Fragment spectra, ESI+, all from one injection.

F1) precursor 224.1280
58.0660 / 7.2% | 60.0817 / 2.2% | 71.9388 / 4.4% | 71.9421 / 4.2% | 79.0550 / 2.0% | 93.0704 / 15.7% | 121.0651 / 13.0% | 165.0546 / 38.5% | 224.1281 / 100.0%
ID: Ion formula C12H18NO3+; adduct and structure open. RT 133 s.
Annotated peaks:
58.0660 C3H8N+ loss of C9H10O3
60.0817 C3H10N+ loss of C9H8O3
79.0550 C6H7+ loss of C6H11NO3
93.0704 C7H9+ loss of C5H9NO3
121.0651 C8H9O+ loss of C4H9NO2
165.0546 C9H9O3+ loss of C3H9N
224.1281 C12H18NO3+ precursor

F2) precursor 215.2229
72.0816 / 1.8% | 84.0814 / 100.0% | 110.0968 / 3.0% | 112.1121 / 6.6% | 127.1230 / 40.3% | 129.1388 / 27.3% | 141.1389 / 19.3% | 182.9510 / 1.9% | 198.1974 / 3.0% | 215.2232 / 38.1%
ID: C11H27N4+; most likely C11H26N4 as [M+H]+. No structure assigned. Class: Organonitrogen compounds. RT 132 s.
Ranked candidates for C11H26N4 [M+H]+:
C=NCCCNCCCCNCCCN: 0.23
1,4,8,12-tetrazacyclopentadecane, C1CNCCCNCCNCCCNC1: 0.06
1,4,7,11-tetrazacyclopentadecane, C1CCNCCNCCNCCCNC1: 0.04
none of these: 0.67
Annotated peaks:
84.0814 C5H10N+ loss of C6H17N3
112.1121 C7H14N+ loss of C4H13N3
127.1230 C7H15N2+ loss of C4H12N2
129.1388 C7H17N2+ loss of C4H10N2
141.1389 C8H17N2+ loss of C3H10N2
215.2232 C11H27N4+ precursor

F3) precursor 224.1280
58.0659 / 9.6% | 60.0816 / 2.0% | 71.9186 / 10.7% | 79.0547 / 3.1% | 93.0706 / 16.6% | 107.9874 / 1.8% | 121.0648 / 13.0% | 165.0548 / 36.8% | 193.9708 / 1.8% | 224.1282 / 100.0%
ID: Ion formula C12H18NO3+; adduct and structure open. RT 184 s.
Annotated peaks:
58.0659 C3H8N+ loss of C9H10O3
60.0816 C3H10N+ loss of C9H8O3
79.0547 C6H7+ loss of C6H11NO3
93.0706 C7H9+ loss of C5H9NO3
121.0648 C8H9O+ loss of C4H9NO2
165.0548 C9H9O3+ loss of C3H9N
224.1282 C12H18NO3+ precursor

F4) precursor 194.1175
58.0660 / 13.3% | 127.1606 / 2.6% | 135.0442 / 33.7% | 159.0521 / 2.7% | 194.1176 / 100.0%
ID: C11H16NO2+; most likely C11H15NO2 as [M+H]+. No structure assigned. RT 158 s.
Ranked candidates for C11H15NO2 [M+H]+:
1,3-Benzodioxolylbutanamine, CCC(N)Cc1ccc2c(c1)OCO2: 0.30
3-[[ethyl(methyl)amino]methyl]benzoic acid, CCN(C)Cc1cccc(C(=O)O)c1: 0.05
none of these: 0.65
Annotated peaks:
58.0660 C3H8N+ loss of C8H8O2
135.0442 C8H7O2+ loss of C3H9N
194.1176 C11H16NO2+ precursor

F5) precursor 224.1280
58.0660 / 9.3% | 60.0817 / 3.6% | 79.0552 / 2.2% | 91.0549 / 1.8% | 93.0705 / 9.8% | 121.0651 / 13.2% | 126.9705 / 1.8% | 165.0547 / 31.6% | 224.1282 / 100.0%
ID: Ion formula C12H18NO3+; adduct and structure open. RT 144 s.
Annotated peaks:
58.0660 C3H8N+ loss of C9H10O3
60.0817 C3H10N+ loss of C9H8O3
79.0552 C6H7+ loss of C6H11NO3
91.0549 C7H7+ loss of C5H11NO3
93.0705 C7H9+ loss of C5H9NO3
121.0651 C8H9O+ loss of C4H9NO2
165.0547 C9H9O3+ loss of C3H9N
224.1282 C12H18NO3+ precursor

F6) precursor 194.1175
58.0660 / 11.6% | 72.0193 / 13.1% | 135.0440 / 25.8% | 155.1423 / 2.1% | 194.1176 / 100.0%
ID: C11H16NO2+; most likely C11H15NO2 as [M+H]+. No structure assigned. RT 168 s.
Ranked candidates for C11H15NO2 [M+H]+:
1,3-Benzodioxolylbutanamine, CCC(N)Cc1ccc2c(c1)OCO2: 0.28
3-[[ethyl(methyl)amino]methyl]benzoic acid, CCN(C)Cc1cccc(C(=O)O)c1: 0.04
CNC(C)Cc1cccc(C(=O)O)c1 (in silico): 0.04
none of these: 0.64
Annotated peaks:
58.0660 C3H8N+ loss of C8H8O2
135.0440 C8H7O2+ loss of C3H9N
194.1176 C11H16NO2+ precursor

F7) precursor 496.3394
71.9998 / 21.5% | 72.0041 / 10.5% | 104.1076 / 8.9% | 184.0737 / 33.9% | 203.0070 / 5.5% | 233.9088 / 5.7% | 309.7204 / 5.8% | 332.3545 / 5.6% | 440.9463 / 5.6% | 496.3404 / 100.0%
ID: Lipid: LPC 16:0 (C24H50NO7P, [M+H]+). RT 200 s.
Annotated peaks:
104.1076 C5H14NO+
496.3404 C24H51NO7P+ precursor

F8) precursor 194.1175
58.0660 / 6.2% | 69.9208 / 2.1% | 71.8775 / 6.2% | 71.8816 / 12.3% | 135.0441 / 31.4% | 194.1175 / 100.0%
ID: C11H16NO2+; most likely C11H15NO2 as [M+H]+. No structure assigned. RT 178 s.
Ranked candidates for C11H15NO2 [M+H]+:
1,3-Benzodioxolylbutanamine, CCC(N)Cc1ccc2c(c1)OCO2: 0.11
CNC(C)Cc1cccc(C(=O)O)c1 (in silico): 0.07
none of these: 0.82
Annotated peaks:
58.0660 C3H8N+ loss of C8H8O2
135.0441 C8H7O2+ loss of C3H9N
194.1175 C11H16NO2+ precursor

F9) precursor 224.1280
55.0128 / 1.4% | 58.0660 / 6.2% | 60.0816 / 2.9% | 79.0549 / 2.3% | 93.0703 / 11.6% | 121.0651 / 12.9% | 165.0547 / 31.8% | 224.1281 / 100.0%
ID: Ion formula C12H18NO3+; adduct and structure open. RT 164 s.
Annotated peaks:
58.0660 C3H8N+ loss of C9H10O3
60.0816 C3H10N+ loss of C9H8O3
79.0549 C6H7+ loss of C6H11NO3
93.0703 C7H9+ loss of C5H9NO3
121.0651 C8H9O+ loss of C4H9NO2
165.0547 C9H9O3+ loss of C3H9N
224.1281 C12H18NO3+ precursor

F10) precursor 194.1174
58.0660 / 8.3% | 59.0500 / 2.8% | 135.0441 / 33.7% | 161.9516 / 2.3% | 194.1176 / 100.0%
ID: C11H16NO2+; most likely C11H15NO2 as [M+H]+. No structure assigned. RT 199 s.
Ranked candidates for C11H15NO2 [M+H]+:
1,3-Benzodioxolylbutanamine, CCC(N)Cc1ccc2c(c1)OCO2: 0.14
CNC(C)Cc1cccc(C(=O)O)c1 (in silico): 0.07
3-[[ethyl(methyl)amino]methyl]benzoic acid, CCN(C)Cc1cccc(C(=O)O)c1: 0.05
none of these: 0.74
Annotated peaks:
58.0660 C3H8N+ loss of C8H8O2
59.0500 C3H7O+ loss of C8H9NO
135.0441 C8H7O2+ loss of C3H9N
194.1176 C11H16NO2+ precursor

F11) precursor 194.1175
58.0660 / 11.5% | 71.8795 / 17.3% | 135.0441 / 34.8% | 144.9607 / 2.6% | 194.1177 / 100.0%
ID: C11H16NO2+; most likely C11H15NO2 as [M+H]+. No structure assigned. RT 189 s.
Ranked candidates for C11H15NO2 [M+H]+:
1,3-Benzodioxolylbutanamine, CCC(N)Cc1ccc2c(c1)OCO2: 0.12
CNC(C)Cc1cccc(C(=O)O)c1 (in silico): 0.07
3-[[ethyl(methyl)amino]methyl]benzoic acid, CCN(C)Cc1cccc(C(=O)O)c1: 0.03
none of these: 0.78
Annotated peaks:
58.0660 C3H8N+ loss of C8H8O2
135.0441 C8H7O2+ loss of C3H9N
194.1177 C11H16NO2+ precursor

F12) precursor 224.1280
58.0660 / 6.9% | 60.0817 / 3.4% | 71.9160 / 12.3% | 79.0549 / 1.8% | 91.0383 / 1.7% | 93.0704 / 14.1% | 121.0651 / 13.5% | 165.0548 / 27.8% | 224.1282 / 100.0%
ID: Ion formula C12H18NO3+; adduct and structure open. RT 195 s.
Annotated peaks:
58.0660 C3H8N+ loss of C9H10O3
60.0817 C3H10N+ loss of C9H8O3
79.0549 C6H7+ loss of C6H11NO3
93.0704 C7H9+ loss of C5H9NO3
121.0651 C8H9O+ loss of C4H9NO2
165.0548 C9H9O3+ loss of C3H9N
224.1282 C12H18NO3+ precursor

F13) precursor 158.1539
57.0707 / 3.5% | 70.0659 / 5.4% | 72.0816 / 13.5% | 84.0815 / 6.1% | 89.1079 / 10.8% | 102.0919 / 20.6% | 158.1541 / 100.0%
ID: C9H20NO+; most likely C9H19NO as [M+H]+. No structure assigned. RT 193 s.
Annotated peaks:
57.0707 C4H9+ loss of C5H11NO
70.0659 C4H8N+ loss of C5H12O
72.0816 C4H10N+ loss of C5H10O
84.0815 C5H10N+ loss of C4H10O
102.0919 C5H12NO+ loss of C4H8
158.1541 C9H20NO+ precursor

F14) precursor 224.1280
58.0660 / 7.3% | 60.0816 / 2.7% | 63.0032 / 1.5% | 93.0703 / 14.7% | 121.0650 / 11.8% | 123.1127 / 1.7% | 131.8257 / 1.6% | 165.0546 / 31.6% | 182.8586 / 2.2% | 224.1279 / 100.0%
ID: Ion formula C12H18NO3+; adduct and structure open. RT 154 s.
Annotated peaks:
58.0660 C3H8N+ loss of C9H10O3
60.0816 C3H10N+ loss of C9H8O3
93.0703 C7H9+ loss of C5H9NO3
121.0650 C8H9O+ loss of C4H9NO2
165.0546 C9H9O3+ loss of C3H9N
224.1279 C12H18NO3+ precursor

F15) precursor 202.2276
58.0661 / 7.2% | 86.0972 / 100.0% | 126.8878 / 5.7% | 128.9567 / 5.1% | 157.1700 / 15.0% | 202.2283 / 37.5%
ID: Ion formula C11H28N3+; adduct and structure open. Class: Organonitrogen compounds. RT 178 s.
Ranked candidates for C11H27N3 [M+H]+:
2,6,10-Trimethyl-2,6,10-triazaundecane, CN(C)CCCN(C)CCCN(C)C: 0.37
none of these: 0.63
Annotated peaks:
58.0661 C3H8N+ loss of C8H20N2
86.0972 C5H12N+ loss of C6H16N2
157.1700 C9H21N2+ loss of C2H7N
202.2283 C11H28N3+ precursor

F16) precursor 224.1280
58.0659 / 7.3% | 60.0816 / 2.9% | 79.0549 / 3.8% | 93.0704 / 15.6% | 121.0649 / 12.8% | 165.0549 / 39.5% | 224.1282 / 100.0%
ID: Ion formula C12H18NO3+; adduct and structure open. RT 174 s.
Annotated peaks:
58.0659 C3H8N+ loss of C9H10O3
60.0816 C3H10N+ loss of C9H8O3
79.0549 C6H7+ loss of C6H11NO3
93.0704 C7H9+ loss of C5H9NO3
121.0649 C8H9O+ loss of C4H9NO2
165.0549 C9H9O3+ loss of C3H9N
224.1282 C12H18NO3+ precursor

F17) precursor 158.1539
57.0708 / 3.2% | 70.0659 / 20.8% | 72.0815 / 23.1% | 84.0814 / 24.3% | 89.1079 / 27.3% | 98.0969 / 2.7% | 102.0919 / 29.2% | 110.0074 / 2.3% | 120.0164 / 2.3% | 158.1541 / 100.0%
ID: C9H20NO+; most likely C9H19NO as [M+H]+. No structure assigned. RT 142 s.
Annotated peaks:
57.0708 C4H9+ loss of C5H11NO
70.0659 C4H8N+ loss of C5H12O
72.0815 C4H10N+ loss of C5H10O
84.0814 C5H10N+ loss of C4H10O
98.0969 C6H12N+ loss of C3H8O
102.0919 C5H12NO+ loss of C4H8
158.1541 C9H20NO+ precursor

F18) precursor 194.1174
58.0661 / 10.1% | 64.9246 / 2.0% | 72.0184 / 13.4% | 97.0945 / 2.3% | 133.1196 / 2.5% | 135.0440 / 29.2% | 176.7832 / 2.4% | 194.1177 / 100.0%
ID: C11H16NO2+; most likely C11H15NO2 as [M+H]+. No structure assigned. RT 126 s.
Ranked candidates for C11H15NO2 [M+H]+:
1,3-Benzodioxolylbutanamine, CCC(N)Cc1ccc2c(c1)OCO2: 0.12
CNC(C)Cc1cccc(C(=O)O)c1 (in silico): 0.05
3-[[ethyl(methyl)amino]methyl]benzoic acid, CCN(C)Cc1cccc(C(=O)O)c1: 0.03
none of these: 0.80
Annotated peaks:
58.0661 C3H8N+ loss of C8H8O2
135.0440 C8H7O2+ loss of C3H9N
194.1177 C11H16NO2+ precursor

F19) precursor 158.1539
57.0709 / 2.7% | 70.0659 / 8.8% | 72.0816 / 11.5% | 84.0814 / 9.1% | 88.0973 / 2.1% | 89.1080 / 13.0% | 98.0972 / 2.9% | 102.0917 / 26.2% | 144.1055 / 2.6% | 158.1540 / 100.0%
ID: C9H20NO+; most likely C9H19NO as [M+H]+. No structure assigned. RT 173 s.
Ranked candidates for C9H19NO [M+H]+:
N,N-dibutylformamide, CCCCN(C=O)CCCC: 0.14
3-methyl-N-(2-methylpropyl)butanamide, CC(C)CNC(=O)CC(C)C: 0.04
none of these: 0.82
Annotated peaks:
57.0709 C4H9+ loss of C5H11NO
70.0659 C4H8N+ loss of C5H12O
72.0816 C4H10N+ loss of C5H10O
84.0814 C5H10N+ loss of C4H10O
98.0972 C6H12N+ loss of C3H8O
102.0917 C5H12NO+ loss of C4H8
158.1540 C9H20NO+ precursor

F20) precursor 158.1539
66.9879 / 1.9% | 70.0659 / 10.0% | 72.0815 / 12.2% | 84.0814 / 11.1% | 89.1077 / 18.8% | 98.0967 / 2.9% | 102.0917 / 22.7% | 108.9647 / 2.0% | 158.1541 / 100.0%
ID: C9H20NO+; most likely C9H19NO as [M+H]+. No structure assigned. RT 163 s.
Annotated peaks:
70.0659 C4H8N+ loss of C5H12O
72.0815 C4H10N+ loss of C5H10O
84.0814 C5H10N+ loss of C4H10O
98.0967 C6H12N+ loss of C3H8O
102.0917 C5H12NO+ loss of C4H8
158.1541 C9H20NO+ precursor

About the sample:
Species: Mus musculus
MS platform: Q Exactive
Study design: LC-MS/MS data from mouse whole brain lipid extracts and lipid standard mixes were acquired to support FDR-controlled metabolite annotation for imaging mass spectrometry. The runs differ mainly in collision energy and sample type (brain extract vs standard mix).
Material: whole brain
Genotype: wild type
Method: reverse phase LC, Q Exactive, positive mode
Extract: chloroform lipid extract, 3x diluted
Data set: MetaboLights MTBLS378 - GNPS FDR-controlled metabolite annotation for high-resolution imaging mass spectrometry imaging MS (LC-MS assay)
MassIVE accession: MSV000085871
